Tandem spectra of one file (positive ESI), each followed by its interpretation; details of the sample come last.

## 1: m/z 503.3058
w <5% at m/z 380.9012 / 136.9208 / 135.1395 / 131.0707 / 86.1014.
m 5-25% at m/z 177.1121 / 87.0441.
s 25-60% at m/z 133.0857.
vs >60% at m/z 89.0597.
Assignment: [M+H]+, C22H46O12, OCCOCCOCCOCCOCCOCCOCCOCCOCCOCCOCCO, undecaethylene glycol [level 2]. Class: Organic oxygen compounds > Organooxygen compounds. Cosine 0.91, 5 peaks. Observed at 172 s.
Peaks:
87.0441 = C4H7O2+
89.0597 = C4H9O2+ (piece *CCOCCO)
131.0707 = C6H11O3+
133.0857 = C6H13O3+ (piece *CCOCCOCCO)
177.1121 = C8H17O4+ (piece *CCOCCOCCOCCO)

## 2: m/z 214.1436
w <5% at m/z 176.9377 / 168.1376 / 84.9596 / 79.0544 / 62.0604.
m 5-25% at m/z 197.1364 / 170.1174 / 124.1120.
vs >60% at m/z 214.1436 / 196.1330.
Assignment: The ion is C11H20NO3+. Observed at 157 s.
Peaks:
124.1120 = C8H14N+ (loss of C3H6O3)
170.1174 = C9H16NO2+ (loss of C2H4O)
196.1330 = C11H18NO2+ (loss of H2O)
214.1436 = C11H20NO3+ precursor

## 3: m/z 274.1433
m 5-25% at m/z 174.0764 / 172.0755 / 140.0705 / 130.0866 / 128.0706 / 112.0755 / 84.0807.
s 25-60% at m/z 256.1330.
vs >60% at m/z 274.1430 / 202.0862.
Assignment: C16H20NO3+; most likely C16H19NO3 as [M+H]+. No structure assigned. Likely class: Quinolines and derivatives. Observed at 151 s.
Peaks:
84.0807 = C5H10N+ (loss of C11H10O3)
112.0755 = C6H10NO+ (loss of C10H10O2)
128.0706 = C6H10NO2+ (loss of C10H10O)
130.0866 = C6H12NO2+ (loss of C10H8O)
140.0705 = C7H10NO2+ (loss of C9H10O)
172.0755 = C11H10NO+ (loss of C5H10O2)
202.0862 = C12H12NO2+ (loss of C4H8O)
256.1330 = C16H18NO2+ (loss of H2O)
274.1430 = C16H20NO3+ precursor
Candidates, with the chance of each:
Edulinine, COc1c(CC(O)C(C)(C)O)c(=O)n(C)c2ccccc12 as [M+H-H2O]+: 0.08
Orijanone, COc1c(CC(=O)C(C)C)c(=O)n(C)c2ccccc12 as [M+H]+: 0.07
COc1c2c(nc3c(C)cccc13)OC(C(C)(C)O)C2 as [M+H]+ (in silico): 0.04
COc1c(CC2OC2(C)C)c(=O)n(C)c2ccccc12 as [M+H]+: 0.04
none of these: 0.77

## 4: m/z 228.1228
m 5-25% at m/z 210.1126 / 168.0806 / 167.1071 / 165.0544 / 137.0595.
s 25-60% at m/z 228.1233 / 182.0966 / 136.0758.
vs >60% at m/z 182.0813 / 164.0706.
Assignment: C11H18NO4+; most likely C11H17NO4 as [M+H]+. No structure assigned. Observed at 140 s.
Peaks:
136.0758 = C8H10NO+ (loss of C3H8O3)
137.0595 = C8H9O2+ (loss of C3H9NO2)
164.0706 = C9H10NO2+ (loss of C2H8O2)
165.0544 = C9H9O3+ (loss of C2H9NO)
167.1071 = C10H15O2+ (loss of CH3NO2)
182.0813 = C9H12NO3+ (loss of C2H6O)
210.1126 = C11H16NO3+ (loss of H2O)
228.1233 = C11H18NO4+ precursor

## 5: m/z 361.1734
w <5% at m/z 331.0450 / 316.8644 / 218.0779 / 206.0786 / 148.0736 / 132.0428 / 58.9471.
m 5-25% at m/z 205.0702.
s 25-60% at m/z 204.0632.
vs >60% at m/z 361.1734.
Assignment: No annotation. Observed at 199 s.

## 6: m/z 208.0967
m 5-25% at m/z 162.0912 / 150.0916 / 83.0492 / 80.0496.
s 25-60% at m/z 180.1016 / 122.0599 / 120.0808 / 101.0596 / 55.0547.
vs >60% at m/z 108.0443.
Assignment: The ion is C11H14NO3+. Observed at 155 s.
Peaks:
55.0547 = C4H7+ (loss of C7H7NO3)
80.0496 = C5H6N+ (loss of C6H8O3)
83.0492 = C5H7O+ (loss of C6H7NO2)
101.0596 = C5H9O2+ (loss of C6H5NO)
108.0443 = C6H6NO+ (loss of C5H8O2)
120.0808 = C8H10N+ (loss of C3H4O3)
122.0599 = C7H8NO+ (loss of C4H6O2)
150.0916 = C9H12NO+ (loss of C2H2O2)
162.0912 = C10H12NO+ (loss of CH2O2)
180.1016 = C10H14NO2+ (loss of CO)
Candidates, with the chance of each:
5-[2-formyl-5-(hydroxymethyl)pyrrol-1-yl]pentanoic acid, O=Cc1ccc(CO)n1CCCCC(=O)O as [M+H-H2O]+ (in silico): 0.06
CC(C)C1C(=O)OCc2ccc(C=O)n21 as [M+H]+: 0.06
CC(CC(=O)O)Cn1c(C=O)ccc1CO as [M+H-H2O]+ (in silico): 0.03
none of these: 0.85

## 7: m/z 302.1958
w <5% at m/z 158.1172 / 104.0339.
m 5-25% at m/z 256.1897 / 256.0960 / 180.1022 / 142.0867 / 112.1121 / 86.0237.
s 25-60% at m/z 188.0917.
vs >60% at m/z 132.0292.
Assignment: C15H28NO5+; most likely C15H27NO5 as [M+H]+. No structure assigned. Likely class: Carboxylic acids and derivatives. Observed at 186 s.
Peaks:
86.0237 = C3H4NO2+
112.1121 = C7H14N+ (loss of C8H14O5)
132.0292 = C4H6NO4+ (loss of C11H22O)
142.0867 = C7H12NO2+ (loss of C8H16O3)
188.0917 = C8H14NO4+ (loss of C7H14O)
256.1897 = C14H26NO3+ (loss of CH2O2)

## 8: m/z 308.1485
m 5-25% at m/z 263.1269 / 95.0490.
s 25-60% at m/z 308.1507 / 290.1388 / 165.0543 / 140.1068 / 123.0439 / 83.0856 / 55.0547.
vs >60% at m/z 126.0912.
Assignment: The ion is C16H22NO5+. Observed at 173 s.
Peaks:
55.0547 = C4H7+
83.0856 = C6H11+
95.0490 = C6H7O+
123.0439 = C7H7O2+ (loss of C9H15NO3)
126.0912 = C7H12NO+ (loss of C9H10O4)
140.1068 = C8H14NO+ (loss of C8H8O4)
165.0543 = C9H9O3+ (loss of C7H13NO2)
263.1269 = C15H19O4+ (loss of CH3NO)
290.1388 = C16H20NO4+ (loss of H2O)
308.1507 = C16H22NO5+ precursor

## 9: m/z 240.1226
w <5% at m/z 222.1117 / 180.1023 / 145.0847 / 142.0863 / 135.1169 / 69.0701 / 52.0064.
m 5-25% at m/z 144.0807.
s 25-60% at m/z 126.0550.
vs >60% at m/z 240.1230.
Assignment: C12H18NO4+; most likely C12H17NO4 as [M+H]+. No structure assigned. Observed at 150 s.
Peaks:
69.0701 = C5H9+ (loss of C7H9NO4)
126.0550 = C6H8NO2+ (loss of C6H10O2)
135.1169 = C10H15+ (loss of C2H3NO4)
142.0863 = C7H12NO2+ (loss of C5H6O2)
144.0807 = C10H10N+ (loss of C2H8O4)
180.1023 = C10H14NO2+ (loss of C2H4O2)
222.1117 = C12H16NO3+ (loss of H2O)
240.1230 = C12H18NO4+ precursor

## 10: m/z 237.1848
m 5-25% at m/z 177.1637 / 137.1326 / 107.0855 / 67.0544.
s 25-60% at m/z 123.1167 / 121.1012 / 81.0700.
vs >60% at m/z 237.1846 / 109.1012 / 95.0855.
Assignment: C15H25O2+; most likely C15H24O2 as [M+H]+. No structure assigned. Observed at 188 s.
Peaks:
67.0544 = C5H7+ (loss of C10H18O2)
81.0700 = C6H9+ (loss of C9H16O2)
95.0855 = C7H11+ (loss of C8H14O2)
107.0855 = C8H11+ (loss of C7H14O2)
109.1012 = C8H13+ (loss of C7H12O2)
121.1012 = C9H13+ (loss of C6H12O2)
123.1167 = C9H15+ (loss of C6H10O2)
137.1326 = C10H17+ (loss of C5H8O2)
177.1637 = C13H21+ (loss of C2H4O2)
237.1846 = C15H25O2+ precursor

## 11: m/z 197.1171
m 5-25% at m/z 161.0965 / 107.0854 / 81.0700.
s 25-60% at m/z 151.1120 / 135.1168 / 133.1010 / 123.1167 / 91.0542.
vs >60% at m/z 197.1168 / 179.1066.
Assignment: Formula C11H16O3, ion [M+H]+. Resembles Loliolide (CC1(C)CC(O)CC2(C)OC(=O)C=C12) but not peak for peak; possibly an isomer. Belongs to Organoheterocyclic compounds / Benzofurans. Observed at 179 s.
Peaks:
81.0700 = C6H9+ (loss of C5H8O3)
91.0542 = C7H7+ (loss of C4H10O3)
107.0854 = C8H11+ (loss of C3H6O3)
123.1167 = C9H15+ (loss of C2H2O3)
133.1010 = C10H13+ (loss of CH2O2 + H2O)
135.1168 = C10H15+ (loss of CH2O3)
151.1120 = C10H15O+ (loss of CH2O2)
161.0965 = C11H13O+ (loss of 2 H2O)
179.1066 = C11H15O2+ (loss of H2O)
197.1168 = C11H17O3+ precursor

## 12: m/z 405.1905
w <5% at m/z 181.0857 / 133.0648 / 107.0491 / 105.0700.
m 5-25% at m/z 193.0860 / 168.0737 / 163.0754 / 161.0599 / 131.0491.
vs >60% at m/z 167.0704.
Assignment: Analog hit: Hexahydrocurcumin | COc1cc(CCC(=O)CC(O)CCc2ccc(O)c(OC)c2)ccc1O | [M+H]+ | delta +30.0106 | +CH2O. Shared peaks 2, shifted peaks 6. Likely C22H28O7, observed as [M+H]+. The formula is firmer than the structure. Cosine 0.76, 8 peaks. Observed at 188 s.
Peaks:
131.0491 = C9H7O+
161.0599 = C10H9O2+
163.0754 = C10H11O2+
167.0704 = C9H11O3+
193.0860 = C11H13O3+

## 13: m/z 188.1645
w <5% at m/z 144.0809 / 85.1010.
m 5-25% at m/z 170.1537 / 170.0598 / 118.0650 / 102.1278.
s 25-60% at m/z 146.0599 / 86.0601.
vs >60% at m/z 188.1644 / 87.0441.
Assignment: C10H21NO2, [M+H]+, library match (level 2). SMILES C(CCCCC)NCCCC(=O)O A positional isomer or stereoisomer could give the same spectrum. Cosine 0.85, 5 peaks. Observed at 139 s.
Peaks:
85.1010 = C6H13+ (piece *CCCCCC)
86.0601 = C4H8NO+ (loss of C6H14O)
87.0441 = C4H7O2+ (piece *CCCC(=O)O)
102.1278 = C6H16N+ (piece *NCCCCCC)
170.1537 = C10H20NO+ (loss of H2O)
188.1644 = C10H22NO2+ precursor

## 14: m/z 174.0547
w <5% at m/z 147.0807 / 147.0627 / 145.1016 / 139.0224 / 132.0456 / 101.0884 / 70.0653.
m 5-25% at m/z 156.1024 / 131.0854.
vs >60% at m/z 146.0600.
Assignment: The ion is C10H8NO2+. Another ion of the same compound would help confirm this. Observed at 147 s.
Peaks:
146.0600 = C9H8NO+ (loss of CO)

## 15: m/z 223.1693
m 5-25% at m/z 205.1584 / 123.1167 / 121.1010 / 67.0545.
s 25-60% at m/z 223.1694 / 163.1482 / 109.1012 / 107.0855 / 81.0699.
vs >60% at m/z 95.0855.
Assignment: The ion is C14H23O2+. Observed at 157 s.
Peaks:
67.0545 = C5H7+ (loss of C9H16O2)
81.0699 = C6H9+ (loss of C8H14O2)
95.0855 = C7H11+ (loss of C7H12O2)
107.0855 = C8H11+ (loss of C6H12O2)
109.1012 = C8H13+ (loss of C6H10O2)
121.1010 = C9H13+ (loss of C5H10O2)
123.1167 = C9H15+ (loss of C5H8O2)
163.1482 = C12H19+ (loss of C2H4O2)
205.1584 = C14H21O+ (loss of H2O)
223.1694 = C14H23O2+ precursor

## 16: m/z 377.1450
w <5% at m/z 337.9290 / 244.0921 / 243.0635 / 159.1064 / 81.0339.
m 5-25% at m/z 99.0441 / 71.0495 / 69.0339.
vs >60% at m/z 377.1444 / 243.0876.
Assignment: C17H20N4O6, [M+H]+: Riboflavin or an isomer (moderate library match). Cc1cc2nc3c(O)nc(=O)nc-3n(CC(O)C(O)C(O)CO)c2cc1C. Compound class: Organoheterocyclic compounds > Pteridines and derivatives. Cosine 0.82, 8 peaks. Observed at 150 s.
Peaks:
69.0339 = C4H5O+
71.0495 = C4H7O+
81.0339 = C5H5O+
99.0441 = C5H7O2+
243.0876 = C12H11N4O2+ (loss of C5H10O4)
377.1444 = C17H21N4O6+ precursor

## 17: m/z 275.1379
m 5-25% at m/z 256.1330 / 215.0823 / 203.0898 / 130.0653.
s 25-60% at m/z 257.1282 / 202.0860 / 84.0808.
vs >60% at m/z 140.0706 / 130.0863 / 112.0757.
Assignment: C15H19N2O3+; most likely C15H18N2O3 as [M+H]+. No structure assigned. Observed at 150 s.
Peaks:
84.0808 = C5H10N+ (loss of C10H9NO3)
112.0757 = C6H10NO+ (loss of C9H9NO2)
130.0653 = C9H8N+ (loss of C6H11NO3)
130.0863 = C6H12NO2+ (loss of C9H7NO)
140.0706 = C7H10NO2+ (loss of C8H9NO)
202.0860 = C12H12NO2+ (loss of C3H7NO)
215.0823 = C12H11N2O2+ (loss of C3H8O)
257.1282 = C15H17N2O2+ (loss of H2O)

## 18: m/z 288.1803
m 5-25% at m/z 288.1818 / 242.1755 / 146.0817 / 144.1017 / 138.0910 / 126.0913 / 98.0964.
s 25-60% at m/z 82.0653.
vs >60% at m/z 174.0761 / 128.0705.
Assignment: C14H26NO5+; most likely C14H25NO5 as [M+H]+. No structure assigned. Likely class: Carboxylic acids and derivatives. Observed at 189 s.
Peaks:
82.0653 = C5H8N+
98.0964 = C6H12N+ (loss of C8H14O5)
126.0913 = C7H12NO+ (loss of C7H14O4)
128.0705 = C6H10NO2+ (loss of C8H16O3)
138.0910 = C8H12NO+ (loss of C6H14O4)
144.1017 = C7H14NO2+ (loss of C7H12O3)
146.0817 = C6H12NO3+ (loss of C8H14O2)
174.0761 = C7H12NO4+ (loss of C7H14O)
242.1755 = C13H24NO3+ (loss of CH2O2)
288.1818 = C14H26NO5+ precursor

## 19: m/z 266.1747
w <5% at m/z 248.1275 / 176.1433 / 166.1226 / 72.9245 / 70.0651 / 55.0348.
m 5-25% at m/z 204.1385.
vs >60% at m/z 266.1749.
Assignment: The ion is C15H24NO3+. Observed at 139 s.
Peaks:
70.0651 = C4H8N+ (loss of C11H16O3)
166.1226 = C10H16NO+ (loss of C5H8O2)
176.1433 = C12H18N+ (loss of C3H6O3)
204.1385 = C13H18NO+ (loss of C2H6O2)
266.1749 = C15H24NO3+ precursor

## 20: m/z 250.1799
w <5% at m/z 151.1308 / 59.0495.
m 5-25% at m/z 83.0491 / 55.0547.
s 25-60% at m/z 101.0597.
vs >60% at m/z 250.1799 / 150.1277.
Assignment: The ion is C15H24NO2+. Observed at 171 s.
Peaks:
55.0547 = C4H7+ (loss of C11H17NO2)
83.0491 = C5H7O+ (loss of C10H17NO)
101.0597 = C5H9O2+ (loss of C10H15N)
150.1277 = C10H16N+ (loss of C5H8O2)
250.1799 = C15H24NO2+ precursor

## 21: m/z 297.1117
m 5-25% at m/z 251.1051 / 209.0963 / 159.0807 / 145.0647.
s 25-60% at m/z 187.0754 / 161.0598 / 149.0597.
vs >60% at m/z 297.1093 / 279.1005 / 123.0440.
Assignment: No annotation. Observed at 162 s.

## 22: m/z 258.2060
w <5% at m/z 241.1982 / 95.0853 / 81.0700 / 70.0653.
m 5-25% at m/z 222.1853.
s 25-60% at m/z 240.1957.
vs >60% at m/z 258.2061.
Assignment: C14H28NO3+; most likely C14H27NO3 as [M+H]+. No structure assigned. Observed at 157 s.
Peaks:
70.0653 = C4H8N+ (loss of C10H20O3)
95.0853 = C7H11+ (loss of C7H17NO3)
222.1853 = C14H24NO+ (loss of 2 H2O)
240.1957 = C14H26NO2+ (loss of H2O)
258.2061 = C14H28NO3+ precursor
Candidates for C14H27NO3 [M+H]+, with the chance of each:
CC1NC(CCCCCCCC(=O)O)CCC1O: 0.21
none of these: 0.79

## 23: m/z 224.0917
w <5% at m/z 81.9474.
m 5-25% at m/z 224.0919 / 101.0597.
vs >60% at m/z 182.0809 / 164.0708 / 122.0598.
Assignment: C11H14NO4+; most likely C11H13NO4 as [M+H]+. No structure assigned. Likely class: Phenylpropanoic acids. Observed at 139 s.
Peaks:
101.0597 = C5H9O2+ (loss of C6H5NO2)
122.0598 = C7H8NO+ (loss of C4H6O3)
164.0708 = C9H10NO2+ (loss of C2H4O2)
182.0809 = C9H12NO3+ (loss of C2H2O)
224.0919 = C11H14NO4+ precursor
Candidates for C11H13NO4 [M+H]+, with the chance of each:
3-(3-acetamido-4-hydroxyphenyl)propanoic acid, CC(=O)Nc1cc(CCC(=O)O)ccc1O: 0.26
none of these: 0.74

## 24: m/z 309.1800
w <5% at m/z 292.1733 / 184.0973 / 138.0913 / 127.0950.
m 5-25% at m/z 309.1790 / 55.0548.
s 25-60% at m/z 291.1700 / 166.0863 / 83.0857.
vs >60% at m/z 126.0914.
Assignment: Ion formula probably C16H25N2O4+. Another ion of the same compound would help confirm this. Observed at 184 s.
Peaks:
55.0548 = C4H7+
83.0857 = C6H11+
126.0914 = C7H12NO+ (loss of C9H13NO3)
138.0913 = C8H12NO+ (loss of C8H13NO3)
166.0863 = C9H12NO2+ (loss of C7H13NO2)
291.1700 = C16H23N2O3+ (loss of H2O)
309.1790 = C16H25N2O4+ precursor

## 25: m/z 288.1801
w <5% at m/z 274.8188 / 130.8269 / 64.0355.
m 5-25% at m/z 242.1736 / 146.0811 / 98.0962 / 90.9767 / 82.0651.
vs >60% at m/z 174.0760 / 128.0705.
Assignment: C14H26NO5+; most likely C14H25NO5 as [M+H]+. No structure assigned. Likely class: Carboxylic acids and derivatives. Observed at 156 s.
Peaks:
82.0651 = C5H8N+
98.0962 = C6H12N+ (loss of C8H14O5)
128.0705 = C6H10NO2+ (loss of C8H16O3)
146.0811 = C6H12NO3+ (loss of C8H14O2)
174.0760 = C7H12NO4+ (loss of C7H14O)

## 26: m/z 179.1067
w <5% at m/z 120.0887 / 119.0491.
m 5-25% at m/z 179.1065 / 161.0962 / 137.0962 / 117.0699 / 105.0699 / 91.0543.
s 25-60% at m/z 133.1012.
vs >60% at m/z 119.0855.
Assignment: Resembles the [M+H-H2O]+ spectrum of 3-hydroxy-4,6-nonadienoic acid (CCC=CC=CC(O)CC(=O)O, m/z 153.0910); the precursor differs by +C2H2. (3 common, 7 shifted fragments) That gives C11H15O2+. Reads as C2H2 more (two carbons and a double bond). The scaffold is a hypothesis. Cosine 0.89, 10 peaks. Observed at 164 s.
Peaks:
91.0543 = C7H7+ (loss of C4H8O2)
105.0699 = C8H9+ (loss of C3H6O2)
117.0699 = C9H9+ (loss of C2H6O2)
119.0855 = C9H11+ (loss of C2H4O2)
133.1012 = C10H13+ (loss of CH2O2)
137.0962 = C9H13O+ (loss of C2H2O)
161.0962 = C11H13O+ (loss of H2O)
179.1065 = C11H15O2+ precursor

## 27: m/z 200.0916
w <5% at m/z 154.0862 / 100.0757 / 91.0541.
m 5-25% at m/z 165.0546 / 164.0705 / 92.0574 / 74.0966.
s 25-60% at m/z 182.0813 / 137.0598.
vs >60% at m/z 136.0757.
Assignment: C9H14NO4+; most likely C9H13NO4 as [M+H]+. No structure assigned. Observed at 175 s.
Peaks:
91.0541 = C7H7+ (loss of C2H7NO4)
136.0757 = C8H10NO+ (loss of CH2O2 + H2O)
137.0598 = C8H9O2+ (loss of CH5NO2)
164.0705 = C9H10NO2+ (loss of 2 H2O)
165.0546 = C9H9O3+ (loss of H2O + NH3)
182.0813 = C9H12NO3+ (loss of H2O)

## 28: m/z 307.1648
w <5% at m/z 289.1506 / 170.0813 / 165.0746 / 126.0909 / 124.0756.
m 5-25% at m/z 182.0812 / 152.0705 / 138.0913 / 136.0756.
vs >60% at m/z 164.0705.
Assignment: The ion is C16H23N2O4+. Observed at 180 s.
Peaks:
124.0756 = C7H10NO+ (loss of C9H13NO3)
136.0756 = C8H10NO+ (loss of C8H13NO3)
138.0913 = C8H12NO+ (loss of C8H11NO3)
152.0705 = C8H10NO2+ (loss of C8H13NO2)
164.0705 = C9H10NO2+ (loss of C7H13NO2)
170.0813 = C8H12NO3+ (loss of C8H11NO)
182.0812 = C9H12NO3+ (loss of C7H11NO)

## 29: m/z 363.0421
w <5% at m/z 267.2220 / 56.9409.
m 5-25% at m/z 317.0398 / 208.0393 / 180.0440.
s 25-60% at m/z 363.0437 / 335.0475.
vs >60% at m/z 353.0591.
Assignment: No confident match or formula. Observed at 142 s.

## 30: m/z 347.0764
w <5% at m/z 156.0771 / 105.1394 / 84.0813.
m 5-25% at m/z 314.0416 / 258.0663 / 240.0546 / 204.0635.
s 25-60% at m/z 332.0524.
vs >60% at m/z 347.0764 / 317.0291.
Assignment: [M+H]+ of C17H14O8: COc1c(O)c(OC)c2oc(-c3ccc(O)c(O)c3)cc(=O)c2c1O, or an isomer much like it. Likely class: Flavonoids. Observed at 185 s.
Peaks:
314.0416 = C16H10O7+•
317.0291 = C15H9O8+ (loss of C2H6)
332.0524 = C16H12O8+•
347.0764 = C17H15O8+ precursor

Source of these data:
Sample origin: Homo sapiens
Mass spectrometer: Q Exactive
Run details: material: stool; treatment: sleep restriction/sleep loss; method: C18 reverse phase, positive mode, Q Exactive; time: visit 2; extract: ethanol-water (9:1)
Study: ONR Primary - Stool
Tags: metabolomics, GNPS, Humans, Sleep
Repository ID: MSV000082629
